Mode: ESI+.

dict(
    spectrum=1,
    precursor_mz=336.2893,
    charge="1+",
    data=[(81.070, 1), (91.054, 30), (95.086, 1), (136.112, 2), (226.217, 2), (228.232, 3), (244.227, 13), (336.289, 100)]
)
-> C21H38NO2+; most likely C21H38NO2 as [M]+. No structure assigned. Class: Benzene and substituted derivatives. Estimated probability 0.92. Eluted at 3.3 min.
Possible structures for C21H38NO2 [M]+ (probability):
- C[N+](C)(CCCCCCCCCCC(O)CO)Cc1ccccc1 (in silico) (18%)
- something else (82%)
Peaks:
- 336.289 precursor
- 244.227 C14H30NO2+ (C7H8 lost)
- 228.232 C14H30NO+ (C7H8O lost)
- 226.217 C14H28NO+ (C7H10O lost)
- 136.112 C9H14N+
- 95.086 C7H11+
- 91.054 C7H7+

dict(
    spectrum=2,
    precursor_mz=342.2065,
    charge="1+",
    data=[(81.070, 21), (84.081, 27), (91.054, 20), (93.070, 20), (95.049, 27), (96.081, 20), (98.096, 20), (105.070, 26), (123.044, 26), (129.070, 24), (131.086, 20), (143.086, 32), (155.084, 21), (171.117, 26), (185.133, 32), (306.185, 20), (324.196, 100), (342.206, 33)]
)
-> Composition C21H28NO3+; not identified further. Estimated probability 1.00. Eluted at 3.2 min.
Peaks:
- 342.206 precursor
- 324.196 C21H26NO2+ (H2O lost)
- 306.185 C21H24NO+ (2 H2O lost)
- 185.133 C14H17+ (C7H11NO3 lost)
- 171.117 C13H15+ (C8H13NO3 lost)
- 143.086 C11H11+ (C10H17NO3 lost)
- 131.086 C10H11+
- 129.070 C10H9+
- 123.044 C7H7O2+
- 105.070 C8H9+
- 98.096 C6H12N+
- 96.081 C6H10N+
- 95.049 C6H7O+
- 93.070 C7H9+
- 91.054 C7H7+
- 84.081 C5H10N+
- 81.070 C6H9+

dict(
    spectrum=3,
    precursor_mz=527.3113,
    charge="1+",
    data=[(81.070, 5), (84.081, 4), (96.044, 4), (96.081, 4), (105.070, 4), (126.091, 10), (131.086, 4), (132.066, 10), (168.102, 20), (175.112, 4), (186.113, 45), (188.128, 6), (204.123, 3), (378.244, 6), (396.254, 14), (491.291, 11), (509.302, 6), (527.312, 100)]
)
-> Composition C30H43N2O6+; not identified further. Estimated probability 0.94. Eluted at 3.4 min.
Peaks:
- 527.312 precursor
- 509.302 C30H41N2O5+ (H2O lost)
- 491.291 C30H39N2O4+ (2 H2O lost)
- 396.254 C25H34NO3+ (C5H9NO3 lost)
- 378.244 C25H32NO2+ (C5H11NO4 lost)
- 204.123 C9H18NO4+
- 188.128 C9H18NO3+
- 186.113 C9H16NO3+
- 175.112 C12H15O+
- 168.102 C9H14NO2+
- 132.066 C5H10NO3+
- 131.086 C10H11+
- 126.091 C7H12NO+
- 105.070 C8H9+
- 96.081 C6H10N+
- 96.044 C5H6NO+
- 84.081 C5H10N+
- 81.070 C6H9+

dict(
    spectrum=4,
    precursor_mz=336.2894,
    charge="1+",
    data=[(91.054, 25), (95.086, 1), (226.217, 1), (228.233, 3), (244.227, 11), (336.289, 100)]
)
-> C21H38NO2+; most likely C21H38NO2 as [M]+. No structure assigned. Class: Benzene and substituted derivatives. Estimated probability 0.92. Eluted at 3.4 min.
Possible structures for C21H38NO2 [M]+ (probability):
- C[N+](C)(CCCCCCCCCCC(O)CO)Cc1ccccc1 (in silico) (18%)
- something else (82%)
Peaks:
- 336.289 precursor
- 244.227 C14H30NO2+ (C7H8 lost)
- 228.233 C14H30NO+ (C7H8O lost)
- 226.217 C14H28NO+ (C7H10O lost)
- 95.086 C7H11+
- 91.054 C7H7+

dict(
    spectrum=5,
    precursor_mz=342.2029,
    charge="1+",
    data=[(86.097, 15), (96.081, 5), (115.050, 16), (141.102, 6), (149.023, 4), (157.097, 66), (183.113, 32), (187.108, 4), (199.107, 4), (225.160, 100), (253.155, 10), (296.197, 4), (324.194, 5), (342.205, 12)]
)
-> Composition C16H28N3O5+; not identified further. Estimated probability 0.99. Eluted at 3.7 min.
Peaks:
- 342.205 precursor
- 253.155 C13H21N2O3+ (C3H7NO2 lost)
- 225.160 C12H21N2O2+ (C4H7NO3 lost)
- 183.113 C9H15N2O2+ (C7H13NO3 lost)
- 157.097 C7H13N2O2+ (C9H15NO3 lost)
- 149.023 C8H5O3+ (C8H23N3O2 lost)
- 141.102 C7H13N2O+
- 115.050 C4H7N2O2+
- 96.081 C6H10N+
- 86.097 C5H12N+

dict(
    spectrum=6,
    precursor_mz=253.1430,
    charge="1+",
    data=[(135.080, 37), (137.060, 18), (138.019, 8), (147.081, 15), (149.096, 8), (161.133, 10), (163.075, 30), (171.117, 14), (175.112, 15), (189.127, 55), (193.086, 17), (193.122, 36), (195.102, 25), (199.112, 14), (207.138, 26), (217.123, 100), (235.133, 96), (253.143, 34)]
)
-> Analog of 14-Hydroxy-Parthenolide (C=C1C(=O)OC2C1CCC(CO)=CCCC1(C)OC21); mass difference -12.0000, -C. Formula C14H20O4, [M+H]+. Treat the relationship as a lead only. Eluted at 3.8 min.
Peaks:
- 253.143 precursor
- 235.133 C14H19O3+ (H2O lost)
- 217.123 C14H17O2+ (2 H2O lost)
- 207.138 C13H19O2+ (CH2O2 lost)
- 199.112 C14H15O+ (3 H2O lost)
- 195.102 C11H15O3+ (C3H6O lost)
- 193.122 C12H17O2+ (C2H4O2 lost)
- 189.127 C13H17O+ (CH2O2 + H2O lost)
- 175.112 C12H15O+ (C2H6O3 lost)
- 171.117 C13H15+ (CH6O4 lost)
- 161.133 C12H17+ (C2H4O4 lost)
- 149.096 C10H13O+ (C4H8O3 lost)
- 147.081 C10H11O+ (C4H10O3 lost)
- 137.060 C8H9O2+ (C6H12O2 lost)
- 135.080 C9H11O+ (C5H10O3 lost)

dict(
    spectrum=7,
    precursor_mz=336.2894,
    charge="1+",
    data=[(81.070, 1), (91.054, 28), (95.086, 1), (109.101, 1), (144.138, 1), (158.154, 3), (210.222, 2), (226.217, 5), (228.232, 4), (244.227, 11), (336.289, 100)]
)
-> C21H38NO2+; most likely C21H38NO2 as [M]+. No structure assigned. Class: Benzene and substituted derivatives. Estimated probability 0.91. Eluted at 3.2 min.
Possible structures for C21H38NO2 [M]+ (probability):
- C[N+](C)(CCCCCCCCCCC(O)CO)Cc1ccccc1 (in silico) (18%)
- something else (82%)
Peaks:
- 336.289 precursor
- 244.227 C14H30NO2+ (C7H8 lost)
- 228.232 C14H30NO+ (C7H8O lost)
- 226.217 C14H28NO+ (C7H10O lost)
- 210.222 C14H28N+ (C7H10O2 lost)
- 158.154 C9H20NO+ (C12H18O lost)
- 144.138 C8H18NO+ (C13H20O lost)
- 95.086 C7H11+
- 91.054 C7H7+

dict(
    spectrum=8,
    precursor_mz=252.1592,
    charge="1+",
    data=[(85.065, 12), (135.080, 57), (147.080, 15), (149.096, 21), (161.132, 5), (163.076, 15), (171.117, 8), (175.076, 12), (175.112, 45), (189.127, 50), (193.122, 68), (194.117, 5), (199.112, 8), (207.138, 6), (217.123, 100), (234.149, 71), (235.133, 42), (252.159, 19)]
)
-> Composition C14H22NO3+; not identified further. Estimated probability 1.00. Eluted at 3.8 min.
Peaks:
- 252.159 precursor
- 235.133 C14H19O3+ (NH3 lost)
- 234.149 C14H20NO2+ (H2O lost)
- 217.123 C14H17O2+ (H2O + NH3 lost)
- 207.138 C13H19O2+ (CH3NO lost)
- 199.112 C14H15O+ (2 H2O + NH3 lost)
- 194.117 C11H16NO2+ (C3H6O lost)
- 193.122 C12H17O2+ (C2H5NO lost)
- 189.127 C13H17O+ (CH5NO2 lost)
- 175.112 C12H15O+ (C2H7NO2 lost)
- 175.076 C11H11O2+ (C3H11NO lost)
- 171.117 C13H15+ (CH7NO3 lost)
- 163.076 C10H11O2+ (C4H11NO lost)
- 161.132 C12H17+ (C2H5NO3 lost)
- 149.096 C10H13O+ (C4H9NO2 lost)
- 147.080 C10H11O+ (C4H11NO2 lost)
- 135.080 C9H11O+ (C5H11NO2 lost)
- 85.065 C5H9O+ (C9H13NO2 lost)

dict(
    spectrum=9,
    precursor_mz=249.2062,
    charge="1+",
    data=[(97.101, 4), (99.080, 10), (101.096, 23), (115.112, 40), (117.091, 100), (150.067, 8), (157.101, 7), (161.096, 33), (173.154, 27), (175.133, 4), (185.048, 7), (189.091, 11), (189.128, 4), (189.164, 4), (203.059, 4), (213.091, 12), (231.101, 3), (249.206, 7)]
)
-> C13H29O4+; most likely C13H28O4 as [M+H]+. No structure assigned. Class: Organooxygen compounds. Estimated probability 0.96. Eluted at 3.9 min.
Peaks:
- 249.206 precursor
- 173.154 C10H21O2+ (C3H8O2 lost)
- 117.091 C6H13O2+ (C7H16O2 lost)
- 115.112 C7H15O+ (C6H14O3 lost)
- 101.096 C6H13O+ (C7H16O3 lost)
- 99.080 C6H11O+ (C7H18O3 lost)
- 97.101 C7H13+ (C6H16O4 lost)

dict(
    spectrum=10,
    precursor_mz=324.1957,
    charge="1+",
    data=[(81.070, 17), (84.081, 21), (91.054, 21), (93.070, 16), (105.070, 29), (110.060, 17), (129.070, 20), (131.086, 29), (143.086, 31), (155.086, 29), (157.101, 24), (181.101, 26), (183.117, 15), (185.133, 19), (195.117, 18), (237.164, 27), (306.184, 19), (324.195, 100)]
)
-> Tentative composition C21H26NO2+. May be an in-source fragment. Estimated probability 0.77. Eluted at 3.4 min.
Peaks:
- 324.195 precursor
- 306.184 C21H24NO+ (H2O lost)
- 237.164 C18H21+ (C3H5NO2 lost)
- 195.117 C15H15+ (C6H11NO2 lost)
- 185.133 C14H17+ (C7H9NO2 lost)
- 183.117 C14H15+ (C7H11NO2 lost)
- 181.101 C14H13+ (C7H13NO2 lost)
- 157.101 C12H13+ (C9H13NO2 lost)
- 155.086 C12H11+ (C9H15NO2 lost)
- 143.086 C11H11+ (C10H15NO2 lost)
- 131.086 C10H11+ (C11H15NO2 lost)
- 129.070 C10H9+ (C11H17NO2 lost)
- 110.060 C6H8NO+
- 105.070 C8H9+
- 93.070 C7H9+
- 91.054 C7H7+
- 84.081 C5H10N+
- 81.070 C6H9+

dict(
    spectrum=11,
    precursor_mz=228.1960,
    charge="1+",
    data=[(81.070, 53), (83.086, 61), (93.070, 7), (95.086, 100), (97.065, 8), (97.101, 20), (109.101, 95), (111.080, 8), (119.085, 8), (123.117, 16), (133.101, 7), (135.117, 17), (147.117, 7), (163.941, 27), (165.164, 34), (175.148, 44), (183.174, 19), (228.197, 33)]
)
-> Composition C13H26NO2+; not identified further. Class: Fatty Acyls. Estimated probability 1.00. Eluted at 3.8 min.
Peaks:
- 228.197 precursor
- 183.174 C12H23O+ (CH3NO lost)
- 175.148 C13H19+ (2 H2O + NH3 lost)
- 165.164 C12H21+ (CH5NO2 lost)
- 147.117 C11H15+ (C2H11NO2 lost)
- 135.117 C10H15+ (C3H11NO2 lost)
- 133.101 C10H13+ (C3H13NO2 lost)
- 123.117 C9H15+ (C4H11NO2 lost)
- 119.085 C9H11+ (C4H15NO2 lost)
- 111.080 C7H11O+ (C6H15NO lost)
- 109.101 C8H13+ (C5H13NO2 lost)
- 97.101 C7H13+ (C6H13NO2 lost)
- 97.065 C6H9O+ (C7H17NO lost)
- 95.086 C7H11+ (C6H15NO2 lost)
- 93.070 C7H9+ (C6H17NO2 lost)
- 83.086 C6H11+ (C7H15NO2 lost)
- 81.070 C6H9+ (C7H17NO2 lost)

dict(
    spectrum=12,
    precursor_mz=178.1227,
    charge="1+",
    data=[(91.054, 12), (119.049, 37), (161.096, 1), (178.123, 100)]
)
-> Composition C11H16NO+; not identified further. Estimated probability 1.00. Eluted at 3.7 min.
Peaks:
- 178.123 precursor
- 119.049 C8H7O+ (C3H9N lost)
- 91.054 C7H7+ (C4H9NO lost)

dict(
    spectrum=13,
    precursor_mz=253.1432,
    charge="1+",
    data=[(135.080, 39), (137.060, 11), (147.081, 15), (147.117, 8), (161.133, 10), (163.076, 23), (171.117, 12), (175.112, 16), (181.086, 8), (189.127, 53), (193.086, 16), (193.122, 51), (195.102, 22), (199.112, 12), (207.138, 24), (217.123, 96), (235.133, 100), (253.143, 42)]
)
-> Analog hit: 14-Hydroxy-Parthenolide | C=C1C(=O)OC2C1CCC(CO)=CCCC1(C)OC21 | [M+H]+ | delta -12.0000 | -C. Likely C14H20O4, observed as [M+H]+. The link is tentative. Eluted at 3.9 min.
Peaks:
- 253.143 precursor
- 235.133 C14H19O3+ (H2O lost)
- 217.123 C14H17O2+ (2 H2O lost)
- 207.138 C13H19O2+ (CH2O2 lost)
- 199.112 C14H15O+ (3 H2O lost)
- 195.102 C11H15O3+ (C3H6O lost)
- 193.122 C12H17O2+ (C2H4O2 lost)
- 189.127 C13H17O+ (CH2O2 + H2O lost)
- 175.112 C12H15O+ (C2H6O3 lost)
- 171.117 C13H15+ (CH6O4 lost)
- 161.133 C12H17+ (C2H4O4 lost)
- 147.117 C11H15+ (C3H6O4 lost)
- 147.081 C10H11O+ (C4H10O3 lost)
- 137.060 C8H9O2+ (C6H12O2 lost)
- 135.080 C9H11O+ (C5H10O3 lost)

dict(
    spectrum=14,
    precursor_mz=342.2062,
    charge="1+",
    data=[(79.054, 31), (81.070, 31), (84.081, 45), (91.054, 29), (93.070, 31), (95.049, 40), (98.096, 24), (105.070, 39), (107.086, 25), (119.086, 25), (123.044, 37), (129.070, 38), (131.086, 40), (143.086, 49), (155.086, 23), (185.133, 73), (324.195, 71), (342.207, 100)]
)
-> Composition C21H28NO3+; not identified further. May be an in-source fragment. Estimated probability 1.00. Eluted at 3.3 min.
Peaks:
- 342.207 precursor
- 324.195 C21H26NO2+ (H2O lost)
- 185.133 C14H17+ (C7H11NO3 lost)
- 155.086 C12H11+ (C9H17NO3 lost)
- 143.086 C11H11+ (C10H17NO3 lost)
- 131.086 C10H11+
- 129.070 C10H9+
- 123.044 C7H7O2+
- 119.086 C9H11+
- 107.086 C8H11+
- 105.070 C8H9+
- 98.096 C6H12N+
- 95.049 C6H7O+
- 93.070 C7H9+
- 91.054 C7H7+
- 84.081 C5H10N+
- 81.070 C6H9+
- 79.054 C6H7+

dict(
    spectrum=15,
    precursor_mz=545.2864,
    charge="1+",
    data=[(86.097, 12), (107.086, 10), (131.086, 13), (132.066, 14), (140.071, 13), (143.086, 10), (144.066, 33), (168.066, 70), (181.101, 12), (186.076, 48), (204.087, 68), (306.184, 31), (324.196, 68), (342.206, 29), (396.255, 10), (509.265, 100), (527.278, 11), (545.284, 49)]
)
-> Composition C29H41N2O8+; not identified further. Class: Organooxygen compounds. Estimated probability 0.90. Eluted at 3.3 min.
Peaks:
- 545.284 precursor
- 527.278 C29H39N2O7+ (H2O lost)
- 509.265 C29H37N2O6+ (2 H2O lost)
- 396.255 C25H34NO3+ (C4H7NO5 lost)
- 342.206 C21H28NO3+
- 324.196 C21H26NO2+
- 306.184 C21H24NO+
- 204.087 C8H14NO5+
- 186.076 C8H12NO4+
- 181.101 C14H13+
- 168.066 C8H10NO3+
- 144.066 C6H10NO3+
- 143.086 C11H11+
- 140.071 C7H10NO2+
- 132.066 C5H10NO3+
- 131.086 C10H11+
- 107.086 C8H11+
- 86.097 C5H12N+

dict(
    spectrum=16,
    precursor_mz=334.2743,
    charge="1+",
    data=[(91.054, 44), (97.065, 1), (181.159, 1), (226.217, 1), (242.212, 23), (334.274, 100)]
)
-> C21H36NO2+; most likely C21H36NO2 as [M]+. No structure assigned. Estimated probability 0.94. Eluted at 3.6 min.
Possible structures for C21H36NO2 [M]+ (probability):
- C[N+](C)(CCCCCCCCCCCC(=O)O)Cc1ccccc1 (in silico) (23%)
- something else (77%)
Peaks:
- 334.274 precursor
- 242.212 C14H28NO2+ (C7H8 lost)
- 91.054 C7H7+

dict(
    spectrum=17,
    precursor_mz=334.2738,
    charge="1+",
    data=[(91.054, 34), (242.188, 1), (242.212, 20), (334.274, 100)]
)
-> C21H36NO2+; most likely C21H36NO2 as [M]+. No structure assigned. Estimated probability 0.94. Eluted at 3.7 min.
Possible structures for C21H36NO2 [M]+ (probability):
- C[N+](C)(CCCCCCCCCCCC(=O)O)Cc1ccccc1 (in silico) (23%)
- something else (77%)
Peaks:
- 334.274 precursor
- 242.212 C14H28NO2+ (C7H8 lost)
- 91.054 C7H7+

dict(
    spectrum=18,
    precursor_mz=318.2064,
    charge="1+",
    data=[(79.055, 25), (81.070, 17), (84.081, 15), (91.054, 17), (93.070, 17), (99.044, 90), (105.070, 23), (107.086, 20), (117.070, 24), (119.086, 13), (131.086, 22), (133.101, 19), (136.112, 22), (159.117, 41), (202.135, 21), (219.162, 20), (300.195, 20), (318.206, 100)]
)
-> Composition C19H28NO3+; not identified further. Estimated probability 0.99. Eluted at 3.1 min.
Peaks:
- 318.206 precursor
- 300.195 C19H26NO2+ (H2O lost)
- 219.162 C14H21NO+•
- 202.135 C14H18O+•
- 159.117 C12H15+ (C7H13NO3 lost)
- 136.112 C9H14N+ (C10H14O3 lost)
- 133.101 C10H13+ (C9H15NO3 lost)
- 131.086 C10H11+ (C9H17NO3 lost)
- 119.086 C9H11+ (C10H17NO3 lost)
- 117.070 C9H9+
- 107.086 C8H11+
- 105.070 C8H9+
- 99.044 C5H7O2+
- 93.070 C7H9+
- 91.054 C7H7+
- 84.081 C5H10N+
- 81.070 C6H9+
- 79.055 C6H7+

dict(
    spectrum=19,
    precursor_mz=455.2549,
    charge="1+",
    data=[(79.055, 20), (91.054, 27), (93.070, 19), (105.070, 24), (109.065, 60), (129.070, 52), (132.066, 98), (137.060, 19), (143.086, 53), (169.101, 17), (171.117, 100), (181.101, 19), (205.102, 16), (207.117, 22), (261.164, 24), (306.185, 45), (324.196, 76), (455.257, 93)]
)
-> Composition C26H35N2O5+; not identified further. This ion alone may not settle the call. Estimated probability 0.92. Eluted at 3.1 min.
Peaks:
- 455.257 precursor
- 324.196 C21H26NO2+ (C5H9NO3 lost)
- 306.185 C21H24NO+ (C5H11NO4 lost)
- 261.164 C20H21+ (C6H14N2O5 lost)
- 207.117 C16H15+
- 205.102 C16H13+
- 181.101 C14H13+
- 171.117 C13H15+
- 169.101 C13H13+
- 143.086 C11H11+
- 137.060 C8H9O2+
- 132.066 C5H10NO3+
- 129.070 C10H9+
- 109.065 C7H9O+
- 105.070 C8H9+
- 93.070 C7H9+
- 91.054 C7H7+
- 79.055 C6H7+

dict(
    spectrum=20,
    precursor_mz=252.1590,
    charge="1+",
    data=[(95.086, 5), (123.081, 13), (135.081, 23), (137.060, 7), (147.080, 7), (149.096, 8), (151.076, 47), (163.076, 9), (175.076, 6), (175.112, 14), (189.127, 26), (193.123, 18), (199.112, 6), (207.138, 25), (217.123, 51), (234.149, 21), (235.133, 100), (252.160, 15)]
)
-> Composition C14H22NO3+; not identified further. Estimated probability 1.00. Eluted at 3.6 min.
Peaks:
- 252.160 precursor
- 235.133 C14H19O3+ (NH3 lost)
- 234.149 C14H20NO2+ (H2O lost)
- 217.123 C14H17O2+ (H2O + NH3 lost)
- 207.138 C13H19O2+ (CH3NO lost)
- 199.112 C14H15O+ (2 H2O + NH3 lost)
- 193.123 C12H17O2+ (C2H5NO lost)
- 189.127 C13H17O+ (CH5NO2 lost)
- 175.112 C12H15O+ (C2H7NO2 lost)
- 175.076 C11H11O2+ (C3H11NO lost)
- 163.076 C10H11O2+ (C4H11NO lost)
- 151.076 C9H11O2+ (C5H11NO lost)
- 149.096 C10H13O+ (C4H9NO2 lost)
- 147.080 C10H11O+ (C4H11NO2 lost)
- 137.060 C8H9O2+ (C6H13NO lost)
- 135.081 C9H11O+ (C5H11NO2 lost)
- 123.081 C8H11O+ (C6H11NO2 lost)
- 95.086 C7H11+ (C7H11NO3 lost)

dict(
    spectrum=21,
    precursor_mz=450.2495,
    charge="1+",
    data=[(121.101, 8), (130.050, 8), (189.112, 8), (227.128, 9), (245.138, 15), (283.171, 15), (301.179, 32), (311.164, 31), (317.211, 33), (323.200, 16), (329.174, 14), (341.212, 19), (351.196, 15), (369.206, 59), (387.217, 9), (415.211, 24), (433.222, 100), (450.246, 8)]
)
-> C24H36NO7+; most likely C24H32O7 as [M+NH4]+. No structure assigned. Estimated probability 0.99. Eluted at 3.9 min.
Peaks:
- 450.246 precursor
- 433.222 C24H33O7+ (NH3 lost)
- 415.211 C24H31O6+ (H2O + NH3 lost)
- 387.217 C23H31O5+ (CH5NO2 lost)
- 369.206 C23H29O4+ (CH7NO3 lost)
- 351.196 C23H27O3+ (CH9NO4 lost)
- 341.212 C22H29O3+ (C2H7NO4 lost)
- 329.174 C20H25O4+ (C4H11NO3 lost)
- 323.200 C22H27O2+ (C2H9NO5 lost)
- 317.211 C20H29O3+ (C4H7NO4 lost)
- 301.179 C19H25O3+ (C5H11NO4 lost)
- 283.171 C19H23O2+ (C5H13NO5 lost)
- 245.138 C12H21O5+
- 227.128 C12H19O4+
- 189.112 C9H17O4+
- 121.101 C9H13+

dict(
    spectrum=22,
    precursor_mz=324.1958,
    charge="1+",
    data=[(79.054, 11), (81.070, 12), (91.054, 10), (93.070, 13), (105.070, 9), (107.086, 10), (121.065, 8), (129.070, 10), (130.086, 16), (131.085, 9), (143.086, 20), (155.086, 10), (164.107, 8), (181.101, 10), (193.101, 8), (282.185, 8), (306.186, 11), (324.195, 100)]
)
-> Tentative composition C21H26NO2+. Estimated probability 0.77. Eluted at 3.1 min.
Peaks:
- 324.195 precursor
- 306.186 C21H24NO+ (H2O lost)
- 282.185 C19H24NO+ (C2H2O lost)
- 193.101 C15H13+ (C6H13NO2 lost)
- 181.101 C14H13+ (C7H13NO2 lost)
- 164.107 C10H14NO+ (C11H12O lost)
- 155.086 C12H11+ (C9H15NO2 lost)
- 143.086 C11H11+ (C10H15NO2 lost)
- 131.085 C10H11+ (C11H15NO2 lost)
- 130.086 C6H12NO2+ (C15H14 lost)
- 129.070 C10H9+ (C11H17NO2 lost)
- 121.065 C8H9O+
- 107.086 C8H11+
- 105.070 C8H9+
- 93.070 C7H9+
- 91.054 C7H7+
- 81.070 C6H9+
- 79.054 C6H7+

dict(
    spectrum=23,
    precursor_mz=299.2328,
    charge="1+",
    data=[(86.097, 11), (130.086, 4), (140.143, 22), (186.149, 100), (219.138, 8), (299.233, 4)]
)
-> Best formula C16H30N2O3 as [M+H]+; not identified further. Eluted at 3.4 min.
Peaks:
- 299.233 precursor
- 186.149 C10H20NO2+ (C6H11NO lost)
- 140.143 C9H18N+ (C7H13NO3 lost)
- 130.086 C6H12NO2+ (C10H19NO lost)
- 86.097 C5H12N+

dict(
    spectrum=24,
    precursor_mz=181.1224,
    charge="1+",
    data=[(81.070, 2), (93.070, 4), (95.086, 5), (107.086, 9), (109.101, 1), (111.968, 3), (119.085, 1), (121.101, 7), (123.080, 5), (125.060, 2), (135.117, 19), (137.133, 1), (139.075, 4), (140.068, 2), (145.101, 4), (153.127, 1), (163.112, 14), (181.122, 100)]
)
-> Level 2: Dihydroactinidiolide | C11H16O2 | [M+H]+ | CC1(C)CCCC2(C)OC(=O)C=C12. (Benzofurans). Eluted at 3.9 min.
Peaks:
- 181.122 precursor
- 163.112 C11H15O+ (H2O lost)
- 153.127 C10H17O+ (CO lost)
- 145.101 C11H13+ (2 H2O lost)
- 139.075 C8H11O2+ (C3H6 lost)
- 137.133 C10H17+ (CO2 lost)
- 135.117 C10H15+ (CH2O2 lost)
- 125.060 C7H9O2+ (C4H8 lost)
- 123.080 C8H11O+ (C3H6O lost)
- 121.101 C9H13+ (C2H4O2 lost)
- 119.085 C9H11+ (C2H6O2 lost)
- 109.101 C8H13+ (C3H4O2 lost)
- 107.086 C8H11+ (C3H6O2 lost)
- 95.086 C7H11+ (C4H6O2 lost)
- 93.070 C7H9+ (C4H8O2 lost)
- 81.070 C6H9+ (C5H8O2 lost)

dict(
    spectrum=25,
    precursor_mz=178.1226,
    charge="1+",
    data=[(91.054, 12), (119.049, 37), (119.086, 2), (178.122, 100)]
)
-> Composition C11H16NO+; not identified further. Estimated probability 0.99. Eluted at 3.2 min.
Peaks:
- 178.122 precursor
- 119.086 C9H11+ (C2H5NO lost)
- 119.049 C8H7O+ (C3H9N lost)
- 91.054 C7H7+ (C4H9NO lost)

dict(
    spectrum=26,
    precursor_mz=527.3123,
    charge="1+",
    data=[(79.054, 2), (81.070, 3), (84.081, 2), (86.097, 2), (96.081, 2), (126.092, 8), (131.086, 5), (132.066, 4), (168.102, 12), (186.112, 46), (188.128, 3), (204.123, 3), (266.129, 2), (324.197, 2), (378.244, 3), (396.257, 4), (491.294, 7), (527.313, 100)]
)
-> Composition C30H43N2O6+; not identified further. Estimated probability 0.94. Eluted at 3.2 min.
Peaks:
- 527.313 precursor
- 378.244 C25H32NO2+ (C5H11NO4 lost)
- 324.197 C21H26NO2+
- 204.123 C9H18NO4+
- 188.128 C9H18NO3+
- 186.112 C9H16NO3+
- 168.102 C9H14NO2+
- 132.066 C5H10NO3+
- 131.086 C10H11+
- 126.092 C7H12NO+
- 96.081 C6H10N+
- 86.097 C5H12N+
- 84.081 C5H10N+
- 81.070 C6H9+
- 79.054 C6H7+

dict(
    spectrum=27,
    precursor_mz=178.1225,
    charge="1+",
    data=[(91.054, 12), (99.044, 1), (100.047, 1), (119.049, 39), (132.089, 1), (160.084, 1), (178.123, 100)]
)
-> Composition C11H16NO+; not identified further. Estimated probability 0.99. Eluted at 3.3 min.
Peaks:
- 178.123 precursor
- 119.049 C8H7O+ (C3H9N lost)
- 91.054 C7H7+ (C4H9NO lost)

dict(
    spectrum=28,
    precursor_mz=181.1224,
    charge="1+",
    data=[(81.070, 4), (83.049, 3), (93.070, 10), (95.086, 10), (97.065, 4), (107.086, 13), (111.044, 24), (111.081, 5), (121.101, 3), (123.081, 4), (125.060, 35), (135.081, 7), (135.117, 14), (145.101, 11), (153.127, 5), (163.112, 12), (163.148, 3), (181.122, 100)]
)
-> Composition C11H17O2+; not identified further. Estimated probability 1.00. Eluted at 3.7 min.
Peaks:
- 181.122 precursor
- 163.112 C11H15O+ (H2O lost)
- 153.127 C10H17O+ (CO lost)
- 145.101 C11H13+ (2 H2O lost)
- 135.117 C10H15+ (CH2O2 lost)
- 135.081 C9H11O+ (C2H6O lost)
- 125.060 C7H9O2+ (C4H8 lost)
- 123.081 C8H11O+ (C3H6O lost)
- 121.101 C9H13+ (C2H4O2 lost)
- 111.081 C7H11O+ (C4H6O lost)
- 111.044 C6H7O2+ (C5H10 lost)
- 107.086 C8H11+ (C3H6O2 lost)
- 97.065 C6H9O+ (C5H8O lost)
- 95.086 C7H11+ (C4H6O2 lost)
- 93.070 C7H9+ (C4H8O2 lost)
- 83.049 C5H7O+ (C6H10O lost)
- 81.070 C6H9+ (C5H8O2 lost)

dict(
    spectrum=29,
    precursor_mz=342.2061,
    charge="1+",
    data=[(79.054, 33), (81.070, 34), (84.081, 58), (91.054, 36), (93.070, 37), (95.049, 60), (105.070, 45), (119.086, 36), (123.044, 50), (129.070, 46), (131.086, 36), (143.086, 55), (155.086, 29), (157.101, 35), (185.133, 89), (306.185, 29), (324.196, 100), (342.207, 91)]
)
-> Composition C21H28NO3+; not identified further. May be an in-source fragment. Estimated probability 1.00. Eluted at 3.4 min.
Peaks:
- 342.207 precursor
- 324.196 C21H26NO2+ (H2O lost)
- 306.185 C21H24NO+ (2 H2O lost)
- 185.133 C14H17+ (C7H11NO3 lost)
- 157.101 C12H13+ (C9H15NO3 lost)
- 155.086 C12H11+ (C9H17NO3 lost)
- 143.086 C11H11+ (C10H17NO3 lost)
- 131.086 C10H11+
- 129.070 C10H9+
- 123.044 C7H7O2+
- 119.086 C9H11+
- 105.070 C8H9+
- 95.049 C6H7O+
- 93.070 C7H9+
- 91.054 C7H7+
- 84.081 C5H10N+
- 81.070 C6H9+
- 79.054 C6H7+

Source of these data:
Sample origin: Amycolatopsis
Instrument: Q-Exactive
Study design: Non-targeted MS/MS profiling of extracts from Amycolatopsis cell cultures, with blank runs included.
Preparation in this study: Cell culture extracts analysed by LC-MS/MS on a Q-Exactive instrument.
Method: Q-Exactive LC-MS/MS
Material: cell culture extract
Title: Amycolatopsis Extracts
